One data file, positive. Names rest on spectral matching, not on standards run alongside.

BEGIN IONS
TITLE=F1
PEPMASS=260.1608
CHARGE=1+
70.066 40
72.081 47 C4H10N+ (loss of C7H12N2O4)
76.040 86 C2H6NO2+ (loss of C9H16N2O2)
84.045 61 C4H6NO+ (loss of C7H16N2O3)
84.081 102 C5H10N+ (loss of C6H12N2O4)
86.097 894 C5H12N+ (loss of C6H10N2O4)
101.071 999 C4H9N2O+ (loss of C7H13NO3)
102.074 46
129.066 478 C5H9N2O2+ (loss of C6H13NO2)
129.102 53 C6H13N2O+ (loss of C5H9NO3)
132.102 769 C6H14NO2+ (loss of C5H8N2O2)
133.105 51
197.129 68 C10H17N2O2+ (loss of CH5NO2)
198.113 52 C10H16NO3+ (loss of CH6N2O)
203.139 57 C9H19N2O3+ (loss of C2H3NO)
216.124 39
242.150 47 C11H20N3O3+ (loss of H2O)
243.133 54 C11H19N2O4+ (loss of NH3)
END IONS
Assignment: Ion C11H22N3O4+, likely [M+H]+ of C11H21N3O4; structure open. (p = 1.00). It comes off at 53 s.

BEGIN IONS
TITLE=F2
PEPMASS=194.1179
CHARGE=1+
58.066 76 C3H8N+ (loss of C8H8O2)
70.066 152 C4H8N+ (loss of C7H8O2)
71.050 35
84.081 21
87.045 19
89.060 333
98.060 33
107.070 20
120.044 999 C7H6NO+ (loss of C4H10O)
124.043 201
133.086 85
135.044 214 C8H7O2+ (loss of C3H9N)
136.048 18
145.029 43
149.060 18
152.071 29
177.055 89
194.118 497 C11H16NO2+ (precursor)
END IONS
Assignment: The ion is C11H16NO2+. (p = 1.00). It comes off at 53 s.
Candidates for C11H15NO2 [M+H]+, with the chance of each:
Butyl anthranilate, CCCCOC(=O)c1ccccc1N 0.36
Isobutyl anthranilate, CC(C)COC(=O)c1ccccc1N 0.08
something else 0.56

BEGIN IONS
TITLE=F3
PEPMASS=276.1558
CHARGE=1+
60.045 377 C2H6NO+
70.066 90 C4H8N+
72.081 207 C4H10N+
84.081 206 C5H10N+ (loss of C6H12N2O5)
86.097 999 C5H12N+ (loss of C6H10N2O5)
117.066 314 C4H9N2O2+ (loss of C7H13NO3)
118.086 85 C5H12NO2+ (loss of C6H10N2O3)
120.081 94 C8H10N+ (loss of C3H12N2O5)
129.102 241 C6H13N2O+ (loss of C5H9NO4)
130.106 142
132.102 700 C6H14NO2+ (loss of C5H8N2O3)
143.118 266 C7H15N2O+ (loss of C4H7NO4)
145.061 406 C5H9N2O3+ (loss of C6H13NO2)
185.107 105
189.124 505 C8H17N2O3+ (loss of C3H5NO2)
197.018 127
231.113 279
235.169 108
END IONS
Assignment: Ion C11H22N3O5+, likely [M+H]+ of C11H21N3O5; structure open. Likely class: Carboxylic acids and derivatives. (p = 0.97). It comes off at 56 s.
Candidates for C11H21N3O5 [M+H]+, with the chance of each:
Ser-Gly-Leu, CC(C)CC(NC(=O)CNC(=O)C(N)CO)C(=O)O 0.45
Ser-Gly-Ile, CCC(C)C(NC(=O)CNC(=O)C(N)CO)C(=O)O 0.05
something else 0.50

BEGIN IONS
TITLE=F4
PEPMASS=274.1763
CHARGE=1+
70.065 37
72.081 450 C4H10N+
84.081 84 C5H10N+ (loss of C7H14N2O4)
86.097 166 C5H12N+ (loss of C7H12N2O4)
115.087 165 C5H11N2O+ (loss of C7H13NO3)
116.071 32
118.086 129 C5H12NO2+ (loss of C7H12N2O2)
121.065 171 C8H9O+ (loss of C4H15N3O3)
129.102 999 C6H13N2O+ (loss of C6H11NO3)
130.106 73
130.122 35
132.102 108 C6H14NO2+ (loss of C6H10N2O2)
143.082 113 C6H11N2O2+ (loss of C6H13NO2)
157.097 250 C7H13N2O2+ (loss of C5H11NO2)
161.093 40 C6H13N2O3+ (loss of C6H11NO)
185.129 40 C9H17N2O2+ (loss of C3H7NO2)
203.139 36
204.054 75
END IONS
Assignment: Ion C12H24N3O4+, likely [M+H]+ of C12H23N3O4; structure open. (p = 0.94). It comes off at 59 s.
Candidates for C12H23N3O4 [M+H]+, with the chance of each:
Gly-Val-Val, CC(C)C(NC(=O)C(NC(=O)CN)C(C)C)C(=O)O 0.45
Val-Gly-Val, CC(C)C(N)C(=O)NCC(=O)NC(C(=O)O)C(C)C 0.05
something else 0.50

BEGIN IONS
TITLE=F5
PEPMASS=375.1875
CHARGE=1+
84.045 350 C4H6NO+
84.081 149 C5H10N+
86.097 999 C5H12N+
87.056 281 C3H7N2O+
102.055 550 C4H8NO2+
132.102 574 C6H14NO2+
143.118 140 C7H15N2O+
169.061 171 C7H9N2O3+
181.061 272 C8H9N2O3+ (loss of C7H18N2O4)
185.056 130 C7H9N2O4+ (loss of C8H18N2O3)
189.123 174 C8H17N2O3+ (loss of C7H10N2O4)
199.072 284 C8H11N2O4+ (loss of C7H16N2O3)
216.098 445 C8H14N3O4+ (loss of C7H13NO3)
217.082 228 C8H13N2O5+ (loss of C7H14N2O2)
226.083 320 C9H12N3O4+ (loss of C6H15NO3)
243.134 159 C11H19N2O4+ (loss of C4H8N2O3)
244.092 318 C9H14N3O5+ (loss of C6H13NO2)
245.077 144 C9H13N2O6+ (loss of C6H14N2O)
END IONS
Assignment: Ion C15H27N4O7+, likely [M+H]+ of C15H26N4O7; structure open. (p = 0.99). It comes off at 63 s.
Candidates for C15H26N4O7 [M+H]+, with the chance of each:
Asn-Glu-Ile, CCC(C)C(NC(=O)C(CCC(=O)O)NC(=O)C(N)CC(N)=O)C(=O)O 0.09
Asn-Glu-Leu, CC(C)CC(NC(=O)C(CCC(=O)O)NC(=O)C(N)CC(N)=O)C(=O)O 0.06
something else 0.85

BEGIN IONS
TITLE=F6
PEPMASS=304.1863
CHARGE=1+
72.081 148 C4H10N+
74.060 262 C3H8NO+
84.081 140 C5H10N+
86.097 999 C5H12N+
100.076 242 C5H10NO+
101.071 103 C4H9N2O+
116.071 160 C5H10NO2+ (loss of C8H16N2O3)
127.050 129 C5H7N2O2+ (loss of C8H19NO3)
127.087 122 C6H11N2O+ (loss of C7H15NO4)
132.102 584 C6H14NO2+ (loss of C7H12N2O3)
143.118 113 C7H15N2O+ (loss of C6H11NO4)
145.061 140 C5H9N2O3+ (loss of C8H17NO2)
145.097 983 C6H13N2O2+ (loss of C7H13NO3)
159.113 276 C7H15N2O2+ (loss of C6H11NO3)
173.057 100 C6H9N2O4+ (loss of C7H17NO)
173.092 667 C7H13N2O3+ (loss of C6H13NO2)
189.124 125 C8H17N2O3+ (loss of C5H9NO2)
240.134 160 C11H18N3O3+ (loss of C2H8O2)
END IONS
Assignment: Ion C13H26N3O5+, likely [M+H]+ of C13H25N3O5; structure open. (p = 0.96). It comes off at 64 s.
Candidates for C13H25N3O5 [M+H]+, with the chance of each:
Thr-Ala-Ile, CCC(C)C(NC(=O)C(C)NC(=O)C(N)C(C)O)C(=O)O 0.07
Thr-Ala-Leu, CC(C)CC(NC(=O)C(C)NC(=O)C(N)C(C)O)C(=O)O 0.03
something else 0.90

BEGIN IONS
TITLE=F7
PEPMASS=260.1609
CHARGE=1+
69.070 25
84.045 174 C4H6NO+ (loss of C7H16N2O3)
84.081 28
86.097 999 C5H12N+ (loss of C6H10N2O4)
87.100 25
101.071 114 C4H9N2O+ (loss of C7H13NO3)
102.055 27
129.066 180 C5H9N2O2+ (loss of C6H13NO2)
130.050 79 C5H8NO3+ (loss of C6H14N2O)
132.102 785 C6H14NO2+ (loss of C5H8N2O2)
133.106 24
143.118 192 C7H15N2O+ (loss of C4H7NO3)
171.113 35
189.124 337 C8H17N2O3+ (loss of C3H5NO)
190.127 33
198.113 89 C10H16NO3+ (loss of CH6N2O)
215.140 30
244.118 65
END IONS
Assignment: Ion C11H22N3O4+, likely [M+H]+ of C11H21N3O4; structure open. Likely class: Polypeptides. (p = 1.00). It comes off at 65 s.
Candidates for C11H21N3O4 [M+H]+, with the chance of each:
Ala-Gly-Ile, CCC(C)C(NC(=O)CNC(=O)C(C)N)C(=O)O 0.11
Ala-Gly-Leu, CC(C)CC(NC(=O)CNC(=O)C(C)N)C(=O)O 0.03
something else 0.86

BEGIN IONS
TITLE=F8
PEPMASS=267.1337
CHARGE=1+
56.050 89 C3H6N+
58.066 38 C3H8N+
74.060 999 C3H8NO+ (loss of C10H11NO3)
75.064 30
84.045 29 C4H6NO+ (loss of C9H13NO3)
101.071 22 C4H9N2O+ (loss of C9H10O3)
113.964 28
120.081 333 C8H10N+ phenylalanine immonium
121.084 30
149.060 11 C9H9O2+ (*C(Cc1ccccc1)C(=O)O)
166.086 549 C9H12NO2+ (*NC(Cc1ccccc1)C(=O)O)
167.090 58
176.107 12 C11H14NO+ (loss of C2H5NO3)
203.118 17 C12H15N2O+ (loss of CH2O2 + H2O)
221.129 89 C12H17N2O2+ (loss of CH2O2)
222.132 12
249.123 47 C13H17N2O3+ (loss of H2O)
267.134 150 C13H19N2O4+ (precursor)
END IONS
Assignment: C13H18N2O4, seen as [M+H]+. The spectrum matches H-Thr-Phe-OH, CC(O)C(N)C(=O)NC(Cc1ccccc1)C(=O)O (MSI level 2). Class: Organic acids and derivatives > Carboxylic acids and derivatives. It comes off at 68 s.

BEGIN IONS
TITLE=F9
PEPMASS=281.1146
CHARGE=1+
70.029 223 C3H4NO+
74.024 63
84.081 68
86.097 117
87.055 55
88.039 86 C3H6NO2+ (loss of C10H11NO3)
120.081 999 C8H10N+ (loss of C5H7NO5)
121.084 110
128.107 105
136.062 288
162.041 206
166.086 577 C9H12NO2+ (loss of C4H5NO3)
167.090 70
175.087 46 C10H11N2O+ (loss of C3H6O4)
200.071 55 C12H10NO2+ (loss of CH7NO3)
235.108 341 C12H15N2O3+ (loss of CH2O2)
236.111 51
281.111 100 C13H17N2O5+ (precursor)
END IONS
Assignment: [M+H]+ of C13H16N2O5. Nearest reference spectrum Asp-Phe, OC(=NC(Cc1ccccc1)C(=O)O)C(N)CC(=O)O; the fit is partial, so an isomer is as likely. (Organic acids and derivatives > Carboxylic acids and derivatives). It comes off at 73 s.

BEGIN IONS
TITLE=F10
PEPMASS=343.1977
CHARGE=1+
70.065 649 C4H8N+
72.081 220 C4H10N+
84.081 173 C5H10N+
86.097 318 C5H12N+
89.060 179 C4H9O2+
99.080 128 C6H11O+
105.034 546 C7H5O+
110.071 99 C5H8N3+
116.071 101 C5H10NO2+
117.091 999 C6H13O2+
118.094 108
133.086 122 C6H13O3+
163.076 747 C10H11O2+ (loss of C5H16N4O3)
164.079 108
229.155 217 C11H21N2O3+ (loss of C4H6N2O2)
239.139 197 C12H19N2O3+ (loss of C3H8N2O2)
267.133 129 C13H19N2O4+ (loss of C2H8N2O)
309.143 328
END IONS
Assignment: Ion C15H27N4O5+, likely [M+H]+ of C15H26N4O5; structure open. (p = 0.93). It comes off at 76 s.

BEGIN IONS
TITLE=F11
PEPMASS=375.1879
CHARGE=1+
70.066 158 C4H8N+
72.081 999 C4H10N+
84.045 160 C4H6NO+
84.081 203 C5H10N+
86.097 535 C5H12N+
102.055 177 C4H8NO2+
116.071 119 C5H10NO2+
132.102 289 C6H14NO2+
141.066 171 C6H9N2O2+
159.077 175 C6H11N2O3+
180.102 133 C10H14NO2+ (loss of C5H13N3O5)
181.062 196
189.124 173 C8H17N2O3+ (loss of C7H10N2O4)
198.112 515 C10H16NO3+ (loss of C5H11N3O4)
217.082 565 C8H13N2O5+ (loss of C7H14N2O2)
217.155 183 C10H21N2O3+ (loss of C5H6N2O4)
240.135 195 C11H18N3O3+ (loss of C4H9NO4)
245.077 316 C9H13N2O6+ (loss of C6H14N2O)
END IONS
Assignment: Ion C15H27N4O7+, likely [M+H]+ of C15H26N4O7; structure open. Likely class: Polypeptides. (p = 0.90). It comes off at 76 s.

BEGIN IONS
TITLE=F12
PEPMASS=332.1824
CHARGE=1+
70.066 120 C4H8N+
72.081 736 C4H10N+
84.081 171 C5H10N+
86.097 235 C5H12N+
102.055 158 C4H8NO2+
128.071 95 C6H10NO2+
132.102 104 C6H14NO2+
149.060 999 C9H9O2+ (loss of C5H17N3O4)
155.082 127 C7H11N2O2+ (loss of C7H15NO4)
164.107 342 C10H14NO+ (loss of C4H12N2O5)
173.092 266 C7H13N2O3+ (loss of C7H13NO3)
181.134 114 C10H17N2O+ (loss of C4H9NO5)
187.108 975 C8H15N2O3+ (loss of C6H11NO3)
201.087 177 C8H13N2O4+ (loss of C6H13NO2)
215.103 276 C9H15N2O4+ (loss of C5H11NO2)
215.138 99 C10H19N2O3+ (loss of C4H7NO3)
223.144 121 C12H19N2O2+ (loss of C2H7NO4)
269.150 578 C13H21N2O4+ (loss of CH5NO2)
END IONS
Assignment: Ion C14H26N3O6+, likely [M+H]+ of C14H25N3O6; structure open. (p = 0.92). It comes off at 82 s.

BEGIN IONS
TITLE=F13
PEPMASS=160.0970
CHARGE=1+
55.935 24
57.070 685 C4H9+ (loss of C3H5NO3)
58.074 34
72.937 17
76.040 999 C2H6NO2+ (loss of C5H8O)
77.043 22
85.065 538 C5H9O+ (loss of C2H5NO2)
86.068 31
90.948 14
113.964 79
128.951 31
131.974 28
134.096 14
135.946 15
137.987 11
146.961 15
160.097 12 C7H14NO3+ (precursor)
END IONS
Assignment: Ion C7H14NO3+, likely [M+H]+ of C7H13NO3; structure open. (p = 0.96). It comes off at 82 s.
Candidates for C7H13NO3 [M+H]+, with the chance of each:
Gly-C5:0, CCCCC(=O)NCC(=O)O 0.20
Isovalerylglycine, CC(C)CC(=O)NCC(=O)O 0.08
something else 0.72

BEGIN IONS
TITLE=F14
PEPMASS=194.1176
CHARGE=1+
58.066 159 C3H8N+ (loss of C8H8O2)
70.066 29 C4H8N+ (loss of C7H8O2)
87.044 29 C4H7O2+ (loss of C7H9N)
89.060 477
107.050 32 C7H7O+ (loss of C4H9NO)
107.070 29
120.044 49 C7H6NO+ (loss of C4H10O)
133.086 125
135.044 478 C8H7O2+ (loss of C3H9N)
136.048 34
138.026 39
139.123 112
145.029 65
149.060 29 C9H9O2+ (loss of C2H7N)
153.102 36
167.118 80
177.055 116
194.118 999 C11H16NO2+ (precursor)
END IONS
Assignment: The ion is C11H16NO2+. (p = 0.93). It comes off at 85 s.
Candidates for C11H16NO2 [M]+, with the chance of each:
(4-carboxyphenyl)methyl-trimethylazanium, C[N+](C)(C)Cc1ccc(C(=O)O)cc1 0.10
something else 0.90

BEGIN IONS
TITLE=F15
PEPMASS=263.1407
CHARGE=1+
70.066 999 C4H8N+ (loss of C7H15NO3S)
71.069 42
86.097 701 C5H12N+ (loss of C6H11NO3S)
87.100 36
104.053 28
120.081 11
133.032 28
150.059 139 C5H12NO2S+ (loss of C6H11NO)
166.086 13
169.134 22
217.136 15
263.140 193 C11H23N2O3S+ (precursor)
END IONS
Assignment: The ion is C11H23N2O3S+. Likely class: Carboxylic acids and derivatives. (p = 0.95). It comes off at 85 s.

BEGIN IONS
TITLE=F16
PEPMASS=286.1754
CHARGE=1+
70.066 999 C4H8N+
72.081 113 C4H10N+
84.081 150 C5H10N+
86.097 373 C5H12N+
110.071 59 C5H8N3+ (loss of C8H16O4)
115.087 64 C5H11N2O+ (loss of C8H13NO3)
116.071 132 C5H10NO2+ (loss of C8H14N2O2)
127.087 792 C6H11N2O+ (loss of C7H13NO3)
128.090 60
155.082 549 C7H11N2O2+ (loss of C6H13NO2)
164.107 61 C10H14NO+ (loss of C3H10N2O3)
173.092 100 C7H13N2O3+ (loss of C6H11NO)
181.098 82 C9H13N2O2+ (loss of C4H11NO2)
198.124 203 C9H16N3O2+ (loss of C4H8O2)
229.155 146 C11H21N2O3+ (loss of C2H3NO)
240.134 87 C11H18N3O3+ (loss of C2H6O)
269.149 71 C13H21N2O4+ (loss of NH3)
286.176 129 C13H24N3O4+ (precursor)
END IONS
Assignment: Ion C13H24N3O4+, likely [M+H]+ of C13H23N3O4; structure open. (p = 0.96). It comes off at 87 s.
Candidates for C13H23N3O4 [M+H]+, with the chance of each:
Gly-Pro-Ile, CCC(C)C(NC(=O)C1CCCN1C(=O)CN)C(=O)O 0.15
Gly-Pro-Leu, CC(C)CC(NC(=O)C1CCCN1C(=O)CN)C(=O)O 0.10
something else 0.75

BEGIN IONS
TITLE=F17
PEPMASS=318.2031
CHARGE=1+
70.066 220 C4H8N+
72.081 999 C4H10N+
74.060 342 C3H8NO+
84.081 182 C5H10N+
86.097 342 C5H12N+
97.101 128 C7H13+
116.071 70 C5H10NO2+
118.086 117 C5H12NO2+
125.096 131 C8H13O+ (loss of C6H15N3O4)
128.107 364 C7H14NO+ (loss of C7H14N2O4)
138.092 63 C8H12NO+ (loss of C6H16N2O4)
143.107 101 C8H15O2+ (loss of C6H13N3O3)
155.118 71 C8H15N2O+ (loss of C6H13NO4)
173.129 700 C8H17N2O2+ (loss of C6H11NO3)
183.113 70 C9H15N2O2+ (loss of C5H13NO3)
201.124 637 C9H17N2O3+ (loss of C5H11NO2)
219.135 486 C9H19N2O4+ (loss of C5H9NO)
299.103 132
END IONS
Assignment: Ion C14H28N3O5+, likely [M+H]+ of C14H27N3O5; structure open. (p = 0.98). It comes off at 90 s.
Candidates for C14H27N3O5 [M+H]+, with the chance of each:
Val-Thr-Val, CC(C)C(N)C(=O)NC(C(=O)NC(C(=O)O)C(C)C)C(C)O 0.49
something else 0.51

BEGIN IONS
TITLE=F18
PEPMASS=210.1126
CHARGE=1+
69.070 43 C5H9+ (loss of C6H7NO3)
70.065 13 C4H8N+ (loss of C7H8O3)
73.029 25 C3H5O2+ (loss of C8H11NO)
73.065 21 C4H9O+ (loss of C7H7NO2)
76.040 49 C2H6NO2+ (loss of C9H10O)
84.081 17 C5H10N+ (loss of C6H6O3)
87.044 15 C4H7O2+ (loss of C7H9NO)
96.044 318 C5H6NO+ (loss of C6H10O2)
97.048 22
105.034 111 C7H5O+ (loss of C4H11NO2)
107.049 69 C7H7O+ (loss of C4H9NO2)
122.060 11
149.060 119 C9H9O2+ (loss of C2H7NO)
151.076 21 C9H11O2+ (loss of C2H5NO)
164.107 26 C10H14NO+ (loss of CH2O2)
167.070 19 C9H11O3+ (loss of C2H5N)
182.045 14
210.113 999 C11H16NO3+ (precursor)
END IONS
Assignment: The ion is C11H16NO3+. (p = 0.96). It comes off at 96 s.

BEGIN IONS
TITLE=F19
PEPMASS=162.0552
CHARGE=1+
69.034 18
80.945 73
84.960 77
85.029 36
98.956 21
102.970 20
105.034 999 C7H5O+ (loss of C2H3NO)
106.037 59
116.050 35
116.966 128
120.045 38
134.060 118 C8H8NO+ (loss of CO)
137.987 39
138.986 39
139.982 461
144.045 44 C9H6NO+ (loss of H2O)
146.023 23
162.055 715 C9H8NO2+ (precursor)
END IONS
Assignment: The ion is C9H8NO2+. (p = 0.93). It comes off at 100 s.
Candidates, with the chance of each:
Hippuric acid, O=C(O)CNC(=O)c1ccccc1 as [M+H-H2O]+ 0.44
2-phenyloxazol-5(4H)-one, O=C1CN=C(c2ccccc2)O1 as [M+H]+ 0.06
something else 0.50

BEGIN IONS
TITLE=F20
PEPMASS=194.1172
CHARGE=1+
58.066 165 C3H8N+ (loss of C8H8O2)
59.050 63 C3H7O+ (loss of C8H9NO)
69.070 56 C5H9+ (loss of C6H7NO2)
77.022 37
84.081 38 C5H10N+ (loss of C6H6O2)
87.044 43 C4H7O2+ (loss of C7H9N)
89.060 552
107.049 56 C7H7O+ (loss of C4H9NO)
123.091 56
133.086 152
133.101 69 C10H13+ (loss of CH3NO2)
135.044 492 C8H7O2+ (loss of C3H9N)
136.048 46
145.028 106
152.071 54 C8H10NO2+ (loss of C3H6)
176.070 87
177.055 206
194.118 999 C11H16NO2+ (precursor)
END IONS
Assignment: The ion is C11H16NO2+. (p = 0.93). It comes off at 104 s.
Candidates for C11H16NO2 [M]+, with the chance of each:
(4-carboxyphenyl)methyl-trimethylazanium, C[N+](C)(C)Cc1ccc(C(=O)O)cc1 0.10
something else 0.90

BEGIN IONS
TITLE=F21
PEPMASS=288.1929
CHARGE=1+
70.066 68 C4H8N+
72.081 324 C4H10N+
84.081 78 C5H10N+
86.097 404 C5H12N+
87.100 35
91.054 33
116.071 132 C5H10NO2+ (loss of C8H16N2O2)
117.074 52
128.107 45 C7H14NO+ (loss of C6H12N2O3)
129.102 999 C6H13N2O+ (loss of C7H13NO3)
130.106 73
132.102 204 C6H14NO2+ (loss of C7H12N2O2)
143.118 211 C7H15N2O+ (loss of C6H11NO3)
144.122 48
157.097 254 C7H13N2O2+ (loss of C6H13NO2)
171.113 38
188.069 34
269.093 27
END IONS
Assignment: Ion C13H26N3O4+, likely [M+H]+ of C13H25N3O4; structure open. Likely class: Carboxylic acids and derivatives. (p = 0.96). It comes off at 106 s.
Candidates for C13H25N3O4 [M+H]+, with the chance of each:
Gly-Val-Leu, CC(C)CC(NC(=O)C(NC(=O)CN)C(C)C)C(=O)O 0.32
Gly-Val-Ile, CCC(C)C(NC(=O)C(NC(=O)CN)C(C)C)C(=O)O 0.07
something else 0.61

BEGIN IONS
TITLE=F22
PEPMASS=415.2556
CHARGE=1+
70.066 914 C4H8N+
72.081 999 C4H10N+
75.056 191 C2H7N2O+
84.045 111 C4H6NO+
84.081 239 C5H10N+
86.097 578 C5H12N+
116.071 132 C5H10NO2+
129.102 139 C6H13N2O+
169.061 200 C7H9N2O3+
169.134 265 C9H17N2O+
171.113 358 C8H15N2O2+
186.088 421 C7H12N3O3+
197.129 192 C10H17N2O2+
199.108 263 C9H15N2O3+
215.139 190 C10H19N2O3+
217.155 153 C10H21N2O3+ (loss of C9H14N2O3)
298.176 166 C14H24N3O4+ (loss of C5H11NO2)
415.256 183 C19H35N4O6+ (precursor)
END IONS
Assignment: Ion C19H35N4O6+, likely [M+H]+ of C19H34N4O6; structure open. (p = 0.93). It comes off at 109 s.

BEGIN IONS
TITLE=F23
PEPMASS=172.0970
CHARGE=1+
69.070 999 C5H9+ (loss of C3H5NO3)
70.074 60
72.045 11
72.081 21
76.040 972 C2H6NO2+ (loss of C6H8O)
77.043 23
86.097 11
89.071 16
97.065 97 C6H9O+ (loss of C2H5NO2)
122.019 15
126.091 362 C7H12NO+ (loss of CH2O2)
127.095 37
148.977 17
150.015 26
154.086 20
172.097 801 C8H14NO3+ (precursor)
END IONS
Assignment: The ion is C8H14NO3+. Likely class: Carboxylic acids and derivatives. (p = 1.00). It comes off at 111 s.

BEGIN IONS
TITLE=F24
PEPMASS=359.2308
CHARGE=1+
70.065 183 C4H8N+
72.081 999 C4H10N+
84.081 72 C5H10N+
86.097 564 C5H12N+
102.055 81 C4H8NO2+
116.071 58 C5H10NO2+
117.102 59 C5H13N2O+
132.102 90 C6H14NO2+
143.118 113 C7H15N2O+
183.113 70 C9H15N2O2+ (loss of C7H16N2O3)
197.129 78 C10H17N2O2+ (loss of C6H14N2O3)
201.124 203 C9H17N2O3+ (loss of C7H14N2O2)
215.140 51 C10H19N2O3+ (loss of C6H12N2O2)
228.135 118 C10H18N3O3+ (loss of C6H13NO2)
229.118 169 C10H17N2O4+ (loss of C6H14N2O)
231.171 52 C11H23N2O3+ (loss of C5H8N2O2)
243.134 139 C11H19N2O4+ (loss of C5H12N2O)
247.111 106
END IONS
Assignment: Ion C16H31N4O5+, likely [M+H]+ of C16H30N4O5; structure open. (p = 0.94). It comes off at 118 s.

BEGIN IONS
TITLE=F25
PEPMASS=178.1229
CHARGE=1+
56.965 13
58.066 192 C3H8N+ (loss of C8H8O)
59.073 13
73.029 70
88.022 12
89.060 10
91.054 102 C7H7+ (loss of C4H9NO)
105.034 22 C7H5O+ (loss of C4H11N)
119.049 428 C8H7O+ (loss of C3H9N)
119.086 17
120.053 33
123.044 26
128.951 16
133.101 12
145.028 28
147.044 33
150.055 22
178.123 999 C11H16NO+ (precursor)
END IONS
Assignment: The ion is C11H16NO+. (p = 1.00). It comes off at 119 s.
Candidates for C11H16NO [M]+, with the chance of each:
(2-formylphenyl)methyl-trimethylazanium, C[N+](C)(C)Cc1ccccc1C=O 0.16
trimethyl(phenacyl)azanium, C[N+](C)(C)CC(=O)c1ccccc1 0.09
(3-formylphenyl)methyl-trimethylazanium, C[N+](C)(C)Cc1cccc(C=O)c1 0.06
something else 0.69

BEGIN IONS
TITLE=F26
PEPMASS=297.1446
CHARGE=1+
84.081 412 C5H10N+
122.060 216 C7H8NO+ (loss of C7H13NO4)
134.096 894 C9H12N+ (loss of C5H9NO5)
146.097 179 C10H12N+ (loss of C4H9NO5)
148.112 353 C10H14N+ (loss of C4H7NO5)
164.107 454 C10H14NO+ (loss of C4H7NO4)
175.123 556 C11H15N2+ (loss of C3H6O5)
191.118 339 C11H15N2O+ (loss of C3H6O4)
192.102 999 C11H14NO2+ (loss of C3H7NO3)
197.129 201 C10H17N2O2+ (loss of C4H4O3)
219.113 150 C12H15N2O2+ (loss of C2H6O3)
227.139 163 C11H19N2O3+ (loss of C3H2O2)
237.124 246 C12H17N2O3+ (loss of C2H4O2)
239.139 377 C12H19N2O3+ (loss of C2H2O2)
251.139 233 C13H19N2O3+ (loss of CH2O2)
269.150 628 C13H21N2O4+ (loss of CO)
279.134 339 C14H19N2O4+ (loss of H2O)
297.145 303 C14H21N2O5+ (precursor)
END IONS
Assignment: Ion C14H21N2O5+, likely [M+H]+ of C14H20N2O5; structure open. Likely class: Carboxylic acids and derivatives. (p = 0.82). It comes off at 126 s.
Candidates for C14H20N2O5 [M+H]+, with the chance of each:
CC(=O)NC(CCCCn1c(C=O)ccc1CO)C(=O)O (in silico) 0.14
CC(=O)NC(C(=O)O)C(O)CCCn1c(C)ccc1C=O (in silico) 0.03
something else 0.83

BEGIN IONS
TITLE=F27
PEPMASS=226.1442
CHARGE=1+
67.055 84 C5H7+ (loss of C7H13NO3)
69.070 91 C5H9+ (loss of C7H11NO3)
76.040 397 C2H6NO2+ (loss of C10H14O)
81.070 113 C6H9+ (loss of C6H11NO3)
83.049 38
107.086 63 C8H11+ (loss of C4H9NO3)
109.101 999 C8H13+ (loss of C4H7NO3)
110.105 87
112.076 44 C6H10NO+ (loss of C6H10O2)
123.117 338 C9H15+ (loss of C3H5NO3)
124.076 40
124.120 37
133.101 53 C10H13+ (loss of C2H7NO3)
151.112 120 C10H15O+ (loss of C2H5NO2)
158.081 90 C7H12NO3+ (loss of C5H8)
170.081 77 C8H12NO3+ (loss of C4H8)
180.138 162 C11H18NO+ (loss of CH2O2)
226.144 176 C12H20NO3+ (precursor)
END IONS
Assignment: The ion is C12H20NO3+. Likely class: Carboxylic acids and derivatives. (p = 1.00). It comes off at 129 s.

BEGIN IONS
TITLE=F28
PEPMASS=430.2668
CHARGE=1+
70.065 322 C4H8N+
72.081 306 C4H10N+
75.056 85 C2H7N2O+
84.045 75 C4H6NO+
84.081 139 C5H10N+
86.097 999 C5H12N+
116.071 179 C5H10NO2+
120.081 110 C8H10N+
132.102 107 C6H14NO2+
136.076 88 C8H10NO+
169.061 112 C7H9N2O3+
173.129 155 C8H17N2O2+
186.087 273 C7H12N3O3+
201.124 108 C9H17N2O3+
229.155 167 C11H21N2O3+
245.186 107 C12H25N2O3+ (loss of C7H11N3O3)
255.065 125
299.171 70 C13H23N4O4+ (loss of C6H13NO2)
END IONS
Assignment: Ion C19H36N5O6+, likely [M+H]+ of C19H35N5O6; structure open. (p = 0.92). It comes off at 137 s.

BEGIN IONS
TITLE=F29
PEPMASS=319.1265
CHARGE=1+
84.081 7
86.097 19 C5H12N+
231.111 271 C11H16N2NaO2+ (loss of C3H4O3)
232.094 56 C11H15NNaO3+ (loss of C3H5NO2)
232.114 33
233.097 8
261.121 13 C12H18N2NaO3+ (loss of C2H2O2)
273.121 5
277.116 23 C12H18N2NaO4+ (loss of C2H2O)
301.116 10
319.127 999 C14H20N2NaO5+ (precursor)
END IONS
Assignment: Ion C14H20N2NaO5+, likely [M+Na]+ of C14H20N2O5; structure open. Likely class: Carboxylic acids and derivatives. (p = 0.93). It comes off at 140 s.

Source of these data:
Organism or sample type: Mus musculus
Instrument: QExactive
Study design: Male DBA/2J mice were treated chronically with paroxetine, an SSRI antidepressant, or vehicle for two weeks. Fecal pellets were collected after 1 and 2 weeks to test how the drug changes the fecal metabolome, especially bile acids.
Time: 1 week
Material: feces
Strain: DBA/2J
Data set: Mouse Paroxetine administration
